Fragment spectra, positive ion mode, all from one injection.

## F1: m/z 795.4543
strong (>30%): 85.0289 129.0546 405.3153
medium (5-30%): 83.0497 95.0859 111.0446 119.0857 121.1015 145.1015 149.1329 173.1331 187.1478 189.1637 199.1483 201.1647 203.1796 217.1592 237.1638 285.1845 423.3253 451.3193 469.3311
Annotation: Ion C42H67O14+, likely [M+H]+ of C42H66O14; structure open. (p = 0.90). Retention 4.0 min.
Peaks: 469.3311 = C30H45O4+; 423.3253 = C29H43O2+; 405.3153 = C29H41O+; 285.1845 = C19H25O2+; 237.1638 = C18H21+; 217.1592 = C15H21O+; 203.1796 = C15H23+; 201.1647 = C15H21+; 199.1483 = C15H19+; 189.1637 = C14H21+; 187.1478 = C14H19+; 173.1331 = C13H17+; 149.1329 = C11H17+; 145.1015 = C11H13+; 129.0546 = C6H9O3+; 121.1015 = C9H13+; 119.0857 = C9H11+; 111.0446 = C6H7O2+; 95.0859 = C7H11+; 85.0289 = C4H5O2+; 83.0497 = C5H7O+

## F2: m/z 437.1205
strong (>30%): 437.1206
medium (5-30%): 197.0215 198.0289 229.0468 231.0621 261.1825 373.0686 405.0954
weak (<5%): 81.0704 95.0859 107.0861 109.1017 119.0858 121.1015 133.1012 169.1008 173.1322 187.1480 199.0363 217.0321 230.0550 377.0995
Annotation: Ion C22H22NaO8+, likely [M+Na]+ of C22H22O8; structure open. (p = 0.90). Retention 4.0 min.
Peaks: 437.1206 = C22H22NaO8+ precursor; 405.0954 = C21H18NaO7+ (loss of CH4O); 377.0995 = C20H18NaO6+ (loss of C2H4O2); 230.0550 = C11H11NaO4+•; 229.0468 = C11H10NaO4+; 217.0321 = C6H10NaO7+; 199.0363 = C10H8NaO3+; 198.0289 = C10H7NaO3+•; 197.0215 = C10H6NaO3+; 187.1480 = C14H19+; 173.1322 = C13H17+; 169.1008 = C13H13+; 133.1012 = C10H13+; 121.1015 = C9H13+; 119.0858 = C9H11+; 109.1017 = C8H13+; 107.0861 = C8H11+; 95.0859 = C7H11+; 81.0704 = C6H9+

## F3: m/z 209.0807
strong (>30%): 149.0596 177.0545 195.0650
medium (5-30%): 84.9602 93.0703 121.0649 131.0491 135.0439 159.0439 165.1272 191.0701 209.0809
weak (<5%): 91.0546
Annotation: Composition C11H13O4+; not identified further. (p = 1.00). Retention 4.0 min.
Peaks: 209.0809 = C11H13O4+ precursor; 195.0650 = C10H11O4+ (loss of CH2); 191.0701 = C11H11O3+ (loss of H2O); 177.0545 = C10H9O3+ (loss of CH4O); 159.0439 = C10H7O2+ (loss of CH6O2); 149.0596 = C9H9O2+ (loss of C2H4O2); 135.0439 = C8H7O2+ (loss of C3H6O2); 131.0491 = C9H7O+ (loss of C2H6O3); 121.0649 = C8H9O+ (loss of C3H4O3); 93.0703 = C7H9+ (loss of C4H4O4); 91.0546 = C7H7+ (loss of C4H6O4)

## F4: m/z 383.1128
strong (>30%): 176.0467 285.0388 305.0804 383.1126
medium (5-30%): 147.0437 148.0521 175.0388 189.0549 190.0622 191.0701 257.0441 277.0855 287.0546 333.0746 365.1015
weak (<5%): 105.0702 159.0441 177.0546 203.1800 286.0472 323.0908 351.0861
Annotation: Composition C21H19O7+; not identified further. (p = 0.96). Retention 4.0 min.
Peaks: 383.1126 = C21H19O7+ precursor; 365.1015 = C21H17O6+ (loss of H2O); 351.0861 = C20H15O6+ (loss of CH4O); 305.0804 = C19H13O4+ (loss of C2H6O3); 287.0546 = C15H11O6+ (loss of C6H8O); 285.0388 = C15H9O6+ (loss of C6H10O); 277.0855 = C18H13O3+ (loss of C3H6O4); 257.0441 = C14H9O5+ (loss of C7H10O2); 191.0701 = C11H11O3+ (loss of C10H8O4); 190.0622 = C11H10O3+•; 189.0549 = C11H9O3+ (loss of C10H10O4); 177.0546 = C10H9O3+; 176.0467 = C10H8O3+•; 175.0388 = C10H7O3+; 159.0441 = C10H7O2+; 147.0437 = C9H7O2+; 105.0702 = C8H9+

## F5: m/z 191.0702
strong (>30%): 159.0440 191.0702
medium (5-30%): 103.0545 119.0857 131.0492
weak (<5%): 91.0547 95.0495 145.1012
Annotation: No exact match. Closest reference: Sinapyl alcohol, COc1cc(C=CCO)cc(OC)c1O ([M+H-H2O]+ 193.0859), shifted by -2.0157 (-H2). Ion formula C11H11O3+. The formula is firmer than the structure. May be an in-source fragment of F3. Retention 4.0 min.
Peaks: 191.0702 = C11H11O3+ precursor; 159.0440 = C10H7O2+ (loss of CH4O); 131.0492 = C9H7O+ (loss of C2H4O2); 119.0857 = C9H11+ (loss of C2O3); 103.0545 = C8H7+ (loss of C3H4O3); 95.0495 = C6H7O+ (loss of C5H4O2); 91.0547 = C7H7+ (loss of C4H4O3)

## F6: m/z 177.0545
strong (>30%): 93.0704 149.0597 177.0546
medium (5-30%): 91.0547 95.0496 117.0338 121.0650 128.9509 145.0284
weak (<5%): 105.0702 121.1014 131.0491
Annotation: Composition C10H9O3+; not identified further. Class: Benzofurans. (p = 1.00) Possibly an in-source product of F3. Retention 4.0 min.
Peaks: 177.0546 = C10H9O3+ precursor; 149.0597 = C9H9O2+ (loss of CO); 145.0284 = C9H5O2+ (loss of CH4O); 131.0491 = C9H7O+ (loss of CH2O2); 121.0650 = C8H9O+ (loss of C2O2); 117.0338 = C8H5O+ (loss of C2H4O2); 105.0702 = C8H9+ (loss of C2O3); 95.0496 = C6H7O+ (loss of C4H2O2); 93.0704 = C7H9+ (loss of C3O3); 91.0547 = C7H7+ (loss of C3H2O3)

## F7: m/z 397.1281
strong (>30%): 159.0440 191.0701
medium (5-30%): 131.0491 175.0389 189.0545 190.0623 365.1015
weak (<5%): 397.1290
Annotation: Composition C22H21O7+; not identified further. (p = 0.99). Retention 4.1 min.
Peaks: 397.1290 = C22H21O7+ precursor; 365.1015 = C21H17O6+ (loss of CH4O); 191.0701 = C11H11O3+; 190.0623 = C11H10O3+•; 189.0545 = C11H9O3+; 175.0389 = C10H7O3+; 159.0440 = C10H7O2+; 131.0491 = C9H7O+

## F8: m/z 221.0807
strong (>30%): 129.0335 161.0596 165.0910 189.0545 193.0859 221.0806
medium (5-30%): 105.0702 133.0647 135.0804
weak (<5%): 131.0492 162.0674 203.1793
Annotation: Composition C12H13O4+; not identified further. (p = 1.00). Retention 4.1 min.
Peaks: 221.0806 = C12H13O4+ precursor; 193.0859 = C11H13O3+ (loss of CO); 189.0545 = C11H9O3+ (loss of CH4O); 165.0910 = C10H13O2+ (loss of C2O2); 161.0596 = C10H9O2+ (loss of C2H4O2); 135.0804 = C9H11O+ (loss of C3H2O3); 133.0647 = C9H9O+ (loss of C3H4O3); 131.0492 = C9H7O+ (loss of C3H6O3); 129.0335 = C9H5O+ (loss of C3H8O3); 105.0702 = C8H9+ (loss of C4H4O4)

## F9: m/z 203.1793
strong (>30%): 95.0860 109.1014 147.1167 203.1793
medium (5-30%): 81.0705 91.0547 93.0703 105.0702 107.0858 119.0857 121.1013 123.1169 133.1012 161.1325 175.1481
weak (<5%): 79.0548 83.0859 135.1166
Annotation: Composition C15H23+; not identified further. (p = 1.00). Retention 4.1 min.
Peaks: 203.1793 = C15H23+ precursor; 175.1481 = C13H19+ (loss of C2H4); 161.1325 = C12H17+ (loss of C3H6); 147.1167 = C11H15+ (loss of C4H8); 135.1166 = C10H15+ (loss of C5H8); 133.1012 = C10H13+ (loss of C5H10); 123.1169 = C9H15+ (loss of C6H8); 121.1013 = C9H13+ (loss of C6H10); 119.0857 = C9H11+ (loss of C6H12); 109.1014 = C8H13+ (loss of C7H10); 107.0858 = C8H11+ (loss of C7H12); 105.0702 = C8H9+ (loss of C7H14); 95.0860 = C7H11+ (loss of C8H12); 93.0703 = C7H9+ (loss of C8H14); 91.0547 = C7H7+ (loss of C8H16); 83.0859 = C6H11+ (loss of C9H12); 81.0705 = C6H9+ (loss of C9H14); 79.0548 = C6H7+ (loss of C9H16)

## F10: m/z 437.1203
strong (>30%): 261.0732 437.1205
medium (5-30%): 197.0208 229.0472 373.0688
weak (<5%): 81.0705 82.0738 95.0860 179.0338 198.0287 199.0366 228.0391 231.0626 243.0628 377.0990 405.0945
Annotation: Ion C22H22NaO8+, likely [M+Na]+ of C22H22O8; structure open. (p = 0.96). Retention 4.1 min.
Peaks: 437.1205 = C22H22NaO8+ precursor; 405.0945 = C21H18NaO7+ (loss of CH4O); 377.0990 = C20H18NaO6+ (loss of C2H4O2); 261.0732 = C12H14NaO5+ (loss of C10H8O3); 243.0628 = C12H12NaO4+ (loss of C10H10O4); 231.0626 = C11H12NaO4+; 229.0472 = C11H10NaO4+; 199.0366 = C10H8NaO3+; 198.0287 = C10H7NaO3+•; 197.0208 = C10H6NaO3+; 179.0338 = C9H7O4+; 95.0860 = C7H11+; 81.0705 = C6H9+

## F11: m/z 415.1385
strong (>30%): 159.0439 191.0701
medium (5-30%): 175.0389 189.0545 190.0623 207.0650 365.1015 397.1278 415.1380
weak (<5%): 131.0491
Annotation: Composition C22H23O8+; not identified further. (p = 1.00). Retention 4.1 min.
Peaks: 415.1380 = C22H23O8+ precursor; 397.1278 = C22H21O7+ (loss of H2O); 365.1015 = C21H17O6+ (loss of CH6O2); 207.0650 = C11H11O4+; 191.0701 = C11H11O3+; 190.0623 = C11H10O3+•; 189.0545 = C11H9O3+; 175.0389 = C10H7O3+; 159.0439 = C10H7O2+; 131.0491 = C9H7O+

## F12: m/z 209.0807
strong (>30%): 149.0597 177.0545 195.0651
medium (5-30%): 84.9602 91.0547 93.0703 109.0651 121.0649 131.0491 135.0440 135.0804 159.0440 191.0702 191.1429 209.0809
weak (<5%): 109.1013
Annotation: Composition C11H13O4+; not identified further. (p = 1.00). Retention 4.1 min.
Peaks: 209.0809 = C11H13O4+ precursor; 195.0651 = C10H11O4+ (loss of CH2); 191.0702 = C11H11O3+ (loss of H2O); 177.0545 = C10H9O3+ (loss of CH4O); 159.0440 = C10H7O2+ (loss of CH6O2); 149.0597 = C9H9O2+ (loss of C2H4O2); 135.0804 = C9H11O+ (loss of C2H2O3); 135.0440 = C8H7O2+ (loss of C3H6O2); 131.0491 = C9H7O+ (loss of C2H6O3); 121.0649 = C8H9O+ (loss of C3H4O3); 109.1013 = C8H13+ (loss of C3O4); 109.0651 = C7H9O+ (loss of C4H4O3); 93.0703 = C7H9+ (loss of C4H4O4); 91.0547 = C7H7+ (loss of C4H6O4)

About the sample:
Sample origin: Stachytarpheta cayennensis
MS platform: Q Exactive
Sample metadata: extract: methanol-water (4:1); method: C18 reverse phase, positive mode, Q Exactive; latitude and longitude as deposited: 21.62 N, 158.02 W; material: plant
Data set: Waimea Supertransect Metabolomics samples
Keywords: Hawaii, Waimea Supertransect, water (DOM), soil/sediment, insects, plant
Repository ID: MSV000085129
